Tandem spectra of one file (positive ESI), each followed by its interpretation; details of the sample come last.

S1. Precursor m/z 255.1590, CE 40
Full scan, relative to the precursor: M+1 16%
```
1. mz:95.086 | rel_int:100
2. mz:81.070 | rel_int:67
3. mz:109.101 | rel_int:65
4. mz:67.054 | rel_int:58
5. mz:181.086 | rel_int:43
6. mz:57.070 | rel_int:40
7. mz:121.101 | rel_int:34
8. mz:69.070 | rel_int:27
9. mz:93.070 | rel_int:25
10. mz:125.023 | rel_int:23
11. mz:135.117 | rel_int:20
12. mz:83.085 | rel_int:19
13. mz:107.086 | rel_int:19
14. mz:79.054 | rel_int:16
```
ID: The ion is C14H23O4+. Retention time: 9.8 min.
Fragment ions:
m/z 57.070 C4H9+
m/z 67.054 C5H7+
m/z 69.070 C5H9+
m/z 79.054 C6H7+
m/z 81.070 C6H9+
m/z 83.085 C6H11+
m/z 93.070 C7H9+
m/z 95.086 C7H11+
m/z 107.086 C8H11+
m/z 109.101 C8H13+
m/z 121.101 C9H13+
m/z 125.023 C6H5O3+
m/z 135.117 C10H15+
m/z 181.086 C10H13O3+ (loss of C4H10O)

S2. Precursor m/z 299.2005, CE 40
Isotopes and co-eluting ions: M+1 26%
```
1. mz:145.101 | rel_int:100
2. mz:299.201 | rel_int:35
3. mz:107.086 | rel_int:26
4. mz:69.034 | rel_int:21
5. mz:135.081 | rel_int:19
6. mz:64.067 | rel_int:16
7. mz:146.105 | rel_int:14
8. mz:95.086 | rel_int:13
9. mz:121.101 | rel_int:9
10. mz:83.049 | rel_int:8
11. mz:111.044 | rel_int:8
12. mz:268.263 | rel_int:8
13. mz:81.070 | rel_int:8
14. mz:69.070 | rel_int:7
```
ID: The ion is C20H27O2+. Retention time: 9.9 min.
Fragment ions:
m/z 69.034 C4H5O+
m/z 69.070 C5H9+
m/z 81.070 C6H9+
m/z 83.049 C5H7O+
m/z 95.086 C7H11+
m/z 107.086 C8H11+
m/z 111.044 C6H7O2+
m/z 121.101 C9H13+
m/z 135.081 C9H11O+
m/z 145.101 C11H13+
m/z 299.201 C20H27O2+ (precursor)

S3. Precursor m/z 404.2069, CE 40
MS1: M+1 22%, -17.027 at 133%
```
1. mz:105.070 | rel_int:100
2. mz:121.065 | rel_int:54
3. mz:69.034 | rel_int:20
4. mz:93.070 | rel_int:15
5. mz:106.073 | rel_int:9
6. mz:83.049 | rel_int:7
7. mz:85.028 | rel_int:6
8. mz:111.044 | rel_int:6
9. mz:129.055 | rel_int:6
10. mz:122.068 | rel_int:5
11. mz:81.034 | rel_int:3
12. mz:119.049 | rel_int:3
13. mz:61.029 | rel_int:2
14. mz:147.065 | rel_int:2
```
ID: Ion C22H30NO6+, likely [M+NH4]+ of C22H26O6; structure open. Retention time: 9.5 min.
Chance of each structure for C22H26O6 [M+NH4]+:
Cc1ccc(C2OC3COC(c4ccc(C)cc4)OC3C(C(O)CO)O2)cc1 (0.47)
Cc1ccc(C2OCC(C(O)C(O)C3COC(c4ccc(C)cc4)O3)O2)cc1 (0.09)
Cc1ccccc1C1OC2COC(c3ccccc3C)OC2C(C(O)CO)O1 (0.04)
Cc1ccc(C2OCC(C3OC(c4ccc(C)cc4)OC3C(O)CO)O2)cc1 (0.03)
not listed (0.37)
Fragment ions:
m/z 69.034 C4H5O+
m/z 83.049 C5H7O+
m/z 85.028 C4H5O2+
m/z 93.070 C7H9+
m/z 105.070 C8H9+
m/z 111.044 C6H7O2+
m/z 121.065 C8H9O+
m/z 129.055 C6H9O3+

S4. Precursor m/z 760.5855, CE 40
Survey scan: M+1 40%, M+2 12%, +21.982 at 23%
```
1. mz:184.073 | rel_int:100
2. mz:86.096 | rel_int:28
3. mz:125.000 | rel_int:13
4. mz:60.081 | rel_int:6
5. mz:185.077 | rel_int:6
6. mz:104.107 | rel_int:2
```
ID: [M+H]+ of PC 34:1, C42H82NO8P (rule-based lipid annotation). Retention time: 9.9 min.
Fragment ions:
m/z 60.081 C3H10N+
m/z 86.096 C5H12N+
m/z 125.000 C2H6O4P+
m/z 184.073 C5H15NO4P+

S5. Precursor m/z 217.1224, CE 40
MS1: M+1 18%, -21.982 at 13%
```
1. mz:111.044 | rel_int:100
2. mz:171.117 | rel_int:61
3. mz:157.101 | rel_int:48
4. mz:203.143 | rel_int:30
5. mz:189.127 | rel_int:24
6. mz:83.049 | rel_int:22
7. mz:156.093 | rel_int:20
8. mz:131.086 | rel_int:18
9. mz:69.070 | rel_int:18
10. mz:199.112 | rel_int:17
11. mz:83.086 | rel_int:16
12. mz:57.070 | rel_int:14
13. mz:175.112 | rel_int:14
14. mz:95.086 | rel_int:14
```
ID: The ion is C14H17O2+. Retention time: 9.8 min.
Fragment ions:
m/z 57.070 C4H9+
m/z 69.070 C5H9+
m/z 83.049 C5H7O+
m/z 83.086 C6H11+
m/z 95.086 C7H11+
m/z 111.044 C6H7O2+
m/z 131.086 C10H11+ (loss of C4H6O2)
m/z 156.093 C12H12+•
m/z 157.101 C12H13+ (loss of C2H4O2)
m/z 171.117 C13H15+ (loss of CH2O2)
m/z 175.112 C12H15O+ (loss of C2H2O)
m/z 189.127 C13H17O+ (loss of CO)
m/z 199.112 C14H15O+ (loss of H2O)

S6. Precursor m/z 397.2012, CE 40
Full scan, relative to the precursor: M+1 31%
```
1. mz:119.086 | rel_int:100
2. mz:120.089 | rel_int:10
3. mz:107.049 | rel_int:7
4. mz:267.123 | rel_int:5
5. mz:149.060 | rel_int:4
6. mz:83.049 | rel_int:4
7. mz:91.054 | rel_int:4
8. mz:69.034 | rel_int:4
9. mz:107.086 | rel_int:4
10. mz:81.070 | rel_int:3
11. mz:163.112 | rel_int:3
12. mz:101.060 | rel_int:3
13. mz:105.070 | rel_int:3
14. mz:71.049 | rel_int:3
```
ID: The ion is C24H29O5+. Retention time: 9.9 min.
Fragment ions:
m/z 83.049 C5H7O+
m/z 107.049 C7H7O+
m/z 119.086 C9H11+
m/z 149.060 C9H9O2+
m/z 267.123 C14H19O5+

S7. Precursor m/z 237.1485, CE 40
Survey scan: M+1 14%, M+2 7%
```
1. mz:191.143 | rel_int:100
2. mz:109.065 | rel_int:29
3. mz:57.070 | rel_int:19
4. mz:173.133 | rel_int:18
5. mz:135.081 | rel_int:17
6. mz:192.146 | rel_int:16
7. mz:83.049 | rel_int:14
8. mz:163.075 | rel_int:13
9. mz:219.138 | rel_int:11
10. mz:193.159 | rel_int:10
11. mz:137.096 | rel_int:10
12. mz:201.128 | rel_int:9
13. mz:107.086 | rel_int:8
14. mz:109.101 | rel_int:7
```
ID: The ion is C14H21O3+. Retention time: 9.6 min.
Fragment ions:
m/z 57.070 C4H9+
m/z 83.049 C5H7O+
m/z 107.086 C8H11+
m/z 109.065 C7H9O+
m/z 109.101 C8H13+
m/z 135.081 C9H11O+
m/z 137.096 C9H13O+
m/z 163.075 C10H11O2+ (loss of C4H10O)
m/z 173.133 C13H17+ (loss of CH2O2 + H2O)
m/z 191.143 C13H19O+ (loss of CH2O2)
m/z 193.159 C13H21O+ (loss of CO2)
m/z 201.128 C14H17O+ (loss of 2 H2O)
m/z 219.138 C14H19O2+ (loss of H2O)

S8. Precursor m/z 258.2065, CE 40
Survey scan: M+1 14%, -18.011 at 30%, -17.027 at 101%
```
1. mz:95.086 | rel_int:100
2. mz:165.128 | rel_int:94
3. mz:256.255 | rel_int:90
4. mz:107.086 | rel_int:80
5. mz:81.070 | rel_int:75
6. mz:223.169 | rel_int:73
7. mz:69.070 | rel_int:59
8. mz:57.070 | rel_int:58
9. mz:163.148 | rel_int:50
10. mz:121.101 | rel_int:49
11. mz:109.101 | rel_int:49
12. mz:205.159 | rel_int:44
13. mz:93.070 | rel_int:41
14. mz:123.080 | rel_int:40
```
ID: The ion is C14H28NO3+. Retention time: 9.9 min.
Fragment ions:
m/z 57.070 C4H9+
m/z 69.070 C5H9+
m/z 81.070 C6H9+
m/z 93.070 C7H9+
m/z 95.086 C7H11+
m/z 107.086 C8H11+
m/z 109.101 C8H13+
m/z 121.101 C9H13+
m/z 123.080 C8H11O+
m/z 163.148 C12H19+ (loss of C2H9NO3)
m/z 165.128 C11H17O+ (loss of C3H11NO2)
m/z 205.159 C14H21O+ (loss of 2 H2O + NH3)
m/z 223.169 C14H23O2+ (loss of H2O + NH3)

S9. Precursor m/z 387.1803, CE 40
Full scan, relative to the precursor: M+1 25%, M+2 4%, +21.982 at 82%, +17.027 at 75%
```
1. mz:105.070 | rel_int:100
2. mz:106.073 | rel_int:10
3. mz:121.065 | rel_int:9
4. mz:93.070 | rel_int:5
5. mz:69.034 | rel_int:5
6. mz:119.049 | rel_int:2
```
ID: The ion is C22H27O6+. Retention time: 9.5 min.
Fragment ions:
m/z 69.034 C4H5O+
m/z 93.070 C7H9+
m/z 105.070 C8H9+
m/z 121.065 C8H9O+

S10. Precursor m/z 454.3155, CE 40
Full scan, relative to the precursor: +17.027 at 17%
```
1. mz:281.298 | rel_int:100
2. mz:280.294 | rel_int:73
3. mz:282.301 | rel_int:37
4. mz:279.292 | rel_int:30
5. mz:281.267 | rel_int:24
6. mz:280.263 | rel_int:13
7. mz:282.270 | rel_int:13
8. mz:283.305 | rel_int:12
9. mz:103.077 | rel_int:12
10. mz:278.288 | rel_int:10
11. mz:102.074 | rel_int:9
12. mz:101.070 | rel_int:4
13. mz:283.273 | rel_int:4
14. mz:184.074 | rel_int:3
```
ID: No annotation. Retention time: 9.7 min.

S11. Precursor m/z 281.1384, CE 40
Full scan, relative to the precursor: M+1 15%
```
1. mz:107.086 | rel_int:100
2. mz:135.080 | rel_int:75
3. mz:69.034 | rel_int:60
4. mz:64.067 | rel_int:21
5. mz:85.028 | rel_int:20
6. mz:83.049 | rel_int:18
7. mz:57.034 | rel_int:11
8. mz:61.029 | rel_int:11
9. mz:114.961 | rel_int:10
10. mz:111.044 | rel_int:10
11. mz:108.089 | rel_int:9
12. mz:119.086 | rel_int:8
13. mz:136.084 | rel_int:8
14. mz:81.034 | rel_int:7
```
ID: The ion is C15H21O5+. Retention time: 9.9 min.
Chance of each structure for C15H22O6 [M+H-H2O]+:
Cc1ccc(C2OC(CO)C(O)C(C(O)CO)O2)cc1C (0.27)
Cc1ccc(C2OCC(O)C(C(O)C(O)CO)O2)cc1C (0.09)
Cc1ccc(C2OCC(O)C(C(O)C(O)CO)O2)c(C)c1 (0.07)
not listed (0.57)
Fragment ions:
m/z 57.034 C3H5O+
m/z 61.029 C2H5O2+
m/z 69.034 C4H5O+
m/z 81.034 C5H5O+
m/z 83.049 C5H7O+
m/z 85.028 C4H5O2+
m/z 107.086 C8H11+
m/z 111.044 C6H7O2+
m/z 119.086 C9H11+
m/z 135.080 C9H11O+

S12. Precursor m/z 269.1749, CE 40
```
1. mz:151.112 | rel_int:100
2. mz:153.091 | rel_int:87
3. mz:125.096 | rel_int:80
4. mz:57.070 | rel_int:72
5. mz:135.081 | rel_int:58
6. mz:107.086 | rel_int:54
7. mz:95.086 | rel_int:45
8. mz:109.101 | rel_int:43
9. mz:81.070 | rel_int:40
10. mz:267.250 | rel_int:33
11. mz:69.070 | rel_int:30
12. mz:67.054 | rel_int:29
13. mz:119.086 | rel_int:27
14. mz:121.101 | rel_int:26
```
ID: Ion C15H25O4+, likely [M+H]+ of C15H24O4; structure open. Retention time: 9.9 min.
Fragment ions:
m/z 57.070 C4H9+
m/z 67.054 C5H7+
m/z 69.070 C5H9+
m/z 81.070 C6H9+
m/z 95.086 C7H11+
m/z 107.086 C8H11+
m/z 109.101 C8H13+
m/z 119.086 C9H11+
m/z 121.101 C9H13+
m/z 125.096 C8H13O+
m/z 135.081 C9H11O+
m/z 151.112 C10H15O+
m/z 153.091 C9H13O2+

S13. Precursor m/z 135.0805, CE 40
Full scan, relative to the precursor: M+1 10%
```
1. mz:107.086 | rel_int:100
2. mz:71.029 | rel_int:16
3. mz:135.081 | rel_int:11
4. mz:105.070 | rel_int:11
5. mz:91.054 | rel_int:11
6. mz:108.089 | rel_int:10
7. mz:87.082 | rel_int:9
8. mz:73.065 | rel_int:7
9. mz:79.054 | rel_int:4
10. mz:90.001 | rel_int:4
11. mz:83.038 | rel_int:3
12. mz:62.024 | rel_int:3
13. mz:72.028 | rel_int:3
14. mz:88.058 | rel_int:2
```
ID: Ion C9H11O+, likely [M+H]+ of C9H10O; structure open. Retention time: 9.9 min.
Chance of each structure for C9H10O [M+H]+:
2,4-Dimethylbenzaldehyde, Cc1ccc(C=O)c(C)c1 (0.11)
3,4-Dimethylbenzaldehyde, Cc1ccc(C=O)cc1C (0.09)
3,5-Dimethylbenzaldehyde, Cc1cc(C)cc(C=O)c1 (0.05)
2,3-Dimethylbenzaldehyde, Cc1cccc(C=O)c1C (0.04)
not listed (0.71)
Fragment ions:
m/z 79.054 C6H7+ (loss of C3H4O)
m/z 91.054 C7H7+ (loss of C2H4O)
m/z 105.070 C8H9+ (loss of CH2O)
m/z 107.086 C8H11+ (loss of CO)
m/z 135.081 C9H11O+ (precursor)

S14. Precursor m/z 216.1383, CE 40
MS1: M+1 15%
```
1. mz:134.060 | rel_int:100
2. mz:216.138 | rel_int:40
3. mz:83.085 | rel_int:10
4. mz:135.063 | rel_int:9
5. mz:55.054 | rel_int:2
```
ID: Ion C14H18NO+, likely [M+H]+ of C14H17NO; structure open. Retention time: 9.4 min.
Chance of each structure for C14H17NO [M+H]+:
3-cyclohexyl-1H-indol-5-ol, Oc1ccc2[nH]cc(C3CCCCC3)c2c1 (0.48)
3-cyclohexyl-1,3-dihydroindol-2-one, O=C1Nc2ccccc2C1C1CCCCC1 (0.13)
5-cyclohexyl-1,3-dihydroindol-2-one, O=C1Cc2cc(C3CCCCC3)ccc2N1 (0.09)
not listed (0.30)
Fragment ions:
m/z 83.085 C6H11+
m/z 134.060 C8H8NO+ (loss of C6H10)
m/z 216.138 C14H18NO+ (precursor)

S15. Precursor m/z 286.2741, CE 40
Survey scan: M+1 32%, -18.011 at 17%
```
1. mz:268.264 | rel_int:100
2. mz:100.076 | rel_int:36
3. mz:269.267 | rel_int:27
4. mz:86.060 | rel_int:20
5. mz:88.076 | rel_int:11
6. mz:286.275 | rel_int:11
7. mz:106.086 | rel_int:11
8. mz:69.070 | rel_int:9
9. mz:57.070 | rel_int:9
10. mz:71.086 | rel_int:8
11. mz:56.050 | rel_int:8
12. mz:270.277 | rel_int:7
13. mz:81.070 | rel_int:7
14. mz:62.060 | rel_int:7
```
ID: The ion is C17H36NO2+. Retention time: 9.7 min.
Fragment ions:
m/z 56.050 C3H6N+
m/z 57.070 C4H9+
m/z 62.060 C2H8NO+
m/z 69.070 C5H9+
m/z 71.086 C5H11+
m/z 81.070 C6H9+
m/z 86.060 C4H8NO+
m/z 88.076 C4H10NO+
m/z 100.076 C5H10NO+
m/z 106.086 C4H12NO2+
m/z 268.264 C17H34NO+ (loss of H2O)
m/z 286.275 C17H36NO2+ (precursor)

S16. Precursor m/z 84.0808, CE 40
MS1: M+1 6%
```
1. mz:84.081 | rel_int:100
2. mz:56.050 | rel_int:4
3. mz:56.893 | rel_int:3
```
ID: The ion is C5H10N+. Retention time: 10.0 min.
Chance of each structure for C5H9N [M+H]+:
Pentanenitrile, CCCCC#N (0.15)
2-Methylbutyronitrile, CCC(C)C#N (0.04)
not listed (0.81)
Fragment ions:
m/z 56.050 C3H6N+ (loss of C2H4)
m/z 84.081 C5H10N+ (precursor)

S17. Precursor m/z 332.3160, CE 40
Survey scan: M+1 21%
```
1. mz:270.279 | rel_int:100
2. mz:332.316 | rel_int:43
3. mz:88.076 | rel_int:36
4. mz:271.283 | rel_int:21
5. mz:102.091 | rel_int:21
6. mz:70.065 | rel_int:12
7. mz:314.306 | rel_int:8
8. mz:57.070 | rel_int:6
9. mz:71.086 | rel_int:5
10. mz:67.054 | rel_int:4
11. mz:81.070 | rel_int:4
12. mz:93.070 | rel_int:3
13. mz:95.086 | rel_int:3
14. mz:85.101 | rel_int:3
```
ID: The ion is C19H42NO3+. Retention time: 9.6 min.
Fragment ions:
m/z 57.070 C4H9+
m/z 70.065 C4H8N+
m/z 71.086 C5H11+
m/z 88.076 C4H10NO+
m/z 102.091 C5H12NO+
m/z 270.279 C17H36NO+ (loss of C2H6O2)
m/z 314.306 C19H40NO2+ (loss of H2O)
m/z 332.316 C19H42NO3+ (precursor)

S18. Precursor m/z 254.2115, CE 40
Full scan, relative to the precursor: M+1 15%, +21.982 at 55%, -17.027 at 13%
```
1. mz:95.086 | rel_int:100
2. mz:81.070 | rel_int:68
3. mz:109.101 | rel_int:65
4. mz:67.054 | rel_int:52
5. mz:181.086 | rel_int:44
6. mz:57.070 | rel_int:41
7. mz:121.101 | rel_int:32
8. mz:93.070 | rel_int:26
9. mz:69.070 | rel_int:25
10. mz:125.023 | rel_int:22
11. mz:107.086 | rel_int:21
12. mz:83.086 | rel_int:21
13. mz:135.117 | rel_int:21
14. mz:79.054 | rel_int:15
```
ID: The ion is C15H28NO2+. Retention time: 9.8 min.
Fragment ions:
m/z 57.070 C4H9+
m/z 67.054 C5H7+
m/z 69.070 C5H9+
m/z 79.054 C6H7+
m/z 81.070 C6H9+
m/z 83.086 C6H11+
m/z 93.070 C7H9+
m/z 95.086 C7H11+
m/z 107.086 C8H11+
m/z 109.101 C8H13+
m/z 121.101 C9H13+
m/z 135.117 C10H15+

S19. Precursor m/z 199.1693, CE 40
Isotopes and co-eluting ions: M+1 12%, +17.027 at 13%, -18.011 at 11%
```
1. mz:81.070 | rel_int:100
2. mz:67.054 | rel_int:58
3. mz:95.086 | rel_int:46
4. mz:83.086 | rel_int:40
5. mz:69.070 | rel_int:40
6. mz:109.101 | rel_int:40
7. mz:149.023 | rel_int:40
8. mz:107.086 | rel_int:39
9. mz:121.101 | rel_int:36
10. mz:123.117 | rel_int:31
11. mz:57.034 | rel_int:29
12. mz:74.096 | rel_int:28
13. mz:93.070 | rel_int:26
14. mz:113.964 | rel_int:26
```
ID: The ion is C12H23O2+. Retention time: 9.8 min.
Fragment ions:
m/z 57.034 C3H5O+
m/z 67.054 C5H7+
m/z 69.070 C5H9+
m/z 81.070 C6H9+
m/z 83.086 C6H11+
m/z 93.070 C7H9+
m/z 95.086 C7H11+
m/z 107.086 C8H11+ (loss of C4H12O2)
m/z 109.101 C8H13+ (loss of C4H10O2)
m/z 121.101 C9H13+ (loss of C3H10O2)
m/z 123.117 C9H15+ (loss of C3H8O2)

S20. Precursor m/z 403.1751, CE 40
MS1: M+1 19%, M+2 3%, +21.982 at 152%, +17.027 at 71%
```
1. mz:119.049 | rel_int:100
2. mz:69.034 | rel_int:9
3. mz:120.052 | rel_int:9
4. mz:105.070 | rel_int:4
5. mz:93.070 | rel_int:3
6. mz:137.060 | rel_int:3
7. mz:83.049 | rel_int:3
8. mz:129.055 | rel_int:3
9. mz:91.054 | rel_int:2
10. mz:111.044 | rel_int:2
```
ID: Ion C22H27O7+, likely [M+H]+ of C22H26O7; structure open. Likely class: Benzene and substituted derivatives. Retention time: 9.4 min.
Chance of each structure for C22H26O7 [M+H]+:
Cc1ccc(C2OC3COC(c4ccc(CO)cc4)OC3C(C(O)CO)O2)cc1 (in silico) (0.06)
Cc1ccc(C2OCC3OC(c4ccc(CO)cc4)OC(C(O)CO)C3O2)cc1 (in silico) (0.04)
Cc1ccc(C(=O)OCC(O)C(O)C(O)C2COC(c3ccc(C)cc3)O2)cc1 (in silico) (0.04)
not listed (0.86)
Fragment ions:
m/z 69.034 C4H5O+
m/z 105.070 C8H9+
m/z 119.049 C8H7O+

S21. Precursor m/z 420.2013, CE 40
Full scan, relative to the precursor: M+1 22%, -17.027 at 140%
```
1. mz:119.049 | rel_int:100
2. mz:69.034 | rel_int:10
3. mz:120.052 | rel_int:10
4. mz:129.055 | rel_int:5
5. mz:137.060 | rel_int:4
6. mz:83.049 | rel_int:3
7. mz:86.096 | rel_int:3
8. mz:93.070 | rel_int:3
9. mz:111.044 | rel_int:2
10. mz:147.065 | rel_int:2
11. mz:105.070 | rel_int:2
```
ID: Ion C22H30NO7+, likely [M+NH4]+ of C22H26O7; structure open. Retention time: 9.4 min.
Fragment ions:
m/z 69.034 C4H5O+
m/z 119.049 C8H7O+
m/z 129.055 C6H9O3+
m/z 137.060 C8H9O2+

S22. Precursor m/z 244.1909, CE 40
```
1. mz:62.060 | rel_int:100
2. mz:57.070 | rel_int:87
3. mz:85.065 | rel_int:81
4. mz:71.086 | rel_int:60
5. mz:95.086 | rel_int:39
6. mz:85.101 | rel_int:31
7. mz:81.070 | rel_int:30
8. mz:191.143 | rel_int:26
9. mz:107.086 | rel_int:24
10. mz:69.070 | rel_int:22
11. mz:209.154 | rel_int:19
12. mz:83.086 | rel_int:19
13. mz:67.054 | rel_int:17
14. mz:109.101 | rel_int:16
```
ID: The ion is C13H26NO3+. Retention time: 9.5 min.
Fragment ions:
m/z 57.070 C4H9+
m/z 67.054 C5H7+
m/z 69.070 C5H9+
m/z 71.086 C5H11+
m/z 81.070 C6H9+
m/z 83.086 C6H11+
m/z 85.065 C5H9O+
m/z 85.101 C6H13+
m/z 95.086 C7H11+
m/z 107.086 C8H11+
m/z 109.101 C8H13+
m/z 191.143 C13H19O+ (loss of 2 H2O + NH3)
m/z 209.154 C13H21O2+ (loss of H2O + NH3)

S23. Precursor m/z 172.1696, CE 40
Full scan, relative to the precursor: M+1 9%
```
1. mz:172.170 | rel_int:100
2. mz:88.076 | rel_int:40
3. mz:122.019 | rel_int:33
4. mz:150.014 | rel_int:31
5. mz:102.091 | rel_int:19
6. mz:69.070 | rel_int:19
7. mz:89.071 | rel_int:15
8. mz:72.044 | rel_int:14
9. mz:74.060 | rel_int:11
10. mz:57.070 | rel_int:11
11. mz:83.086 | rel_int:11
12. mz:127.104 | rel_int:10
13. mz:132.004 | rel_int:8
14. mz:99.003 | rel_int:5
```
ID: The ion is C10H22NO+. Retention time: 9.7 min.
Fragment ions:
m/z 57.070 C4H9+
m/z 69.070 C5H9+
m/z 72.044 C3H6NO+
m/z 74.060 C3H8NO+ (loss of C7H14)
m/z 83.086 C6H11+ (loss of C4H11NO)
m/z 88.076 C4H10NO+ (loss of C6H12)
m/z 102.091 C5H12NO+ (loss of C5H10)
m/z 172.170 C10H22NO+ (precursor)

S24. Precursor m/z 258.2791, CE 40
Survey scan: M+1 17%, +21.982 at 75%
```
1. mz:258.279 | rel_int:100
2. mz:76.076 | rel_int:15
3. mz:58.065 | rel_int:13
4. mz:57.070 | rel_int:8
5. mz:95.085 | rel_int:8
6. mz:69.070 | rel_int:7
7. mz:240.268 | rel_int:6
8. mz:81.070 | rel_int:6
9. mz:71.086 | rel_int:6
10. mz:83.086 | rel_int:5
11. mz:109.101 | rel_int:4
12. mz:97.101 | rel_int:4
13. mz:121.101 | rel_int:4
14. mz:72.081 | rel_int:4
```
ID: Best ion formula, uncertain: C16H36NO+. Retention time: 9.8 min.
Fragment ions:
m/z 57.070 C4H9+
m/z 58.065 C3H8N+
m/z 69.070 C5H9+
m/z 71.086 C5H11+
m/z 72.081 C4H10N+
m/z 76.076 C3H10NO+
m/z 81.070 C6H9+
m/z 83.086 C6H11+
m/z 95.085 C7H11+
m/z 97.101 C7H13+
m/z 109.101 C8H13+
m/z 240.268 C16H34N+ (loss of H2O)
m/z 258.279 C16H36NO+ (precursor)

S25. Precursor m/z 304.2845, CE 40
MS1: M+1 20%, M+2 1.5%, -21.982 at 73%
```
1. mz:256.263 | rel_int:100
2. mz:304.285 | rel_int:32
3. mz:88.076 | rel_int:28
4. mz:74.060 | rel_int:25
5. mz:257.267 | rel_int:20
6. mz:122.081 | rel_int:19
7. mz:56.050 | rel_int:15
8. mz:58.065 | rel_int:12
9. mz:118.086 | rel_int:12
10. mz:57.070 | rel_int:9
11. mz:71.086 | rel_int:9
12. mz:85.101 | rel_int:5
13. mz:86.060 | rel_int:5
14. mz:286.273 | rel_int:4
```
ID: The ion is C17H38NO3+. Retention time: 9.7 min.
Fragment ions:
m/z 56.050 C3H6N+
m/z 57.070 C4H9+
m/z 58.065 C3H8N+
m/z 71.086 C5H11+
m/z 74.060 C3H8NO+
m/z 85.101 C6H13+
m/z 86.060 C4H8NO+
m/z 88.076 C4H10NO+
m/z 118.086 C5H12NO2+
m/z 122.081 C4H12NO3+
m/z 256.263 C16H34NO+ (loss of CH4O2)
m/z 304.285 C17H38NO3+ (precursor)

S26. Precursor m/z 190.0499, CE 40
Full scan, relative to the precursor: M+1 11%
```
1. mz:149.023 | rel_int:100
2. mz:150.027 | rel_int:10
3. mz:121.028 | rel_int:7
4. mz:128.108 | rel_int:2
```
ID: The ion is C10H8NO3+. Retention time: 9.8 min.
Fragment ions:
m/z 121.028 C7H5O2+ (loss of C3H3NO)
m/z 149.023 C8H5O3+ (loss of C2H3N)

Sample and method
Species: Caenorhabditis elegans
Extract: Unfractionated
Method: positive mode
Treatment: heat shock
Project: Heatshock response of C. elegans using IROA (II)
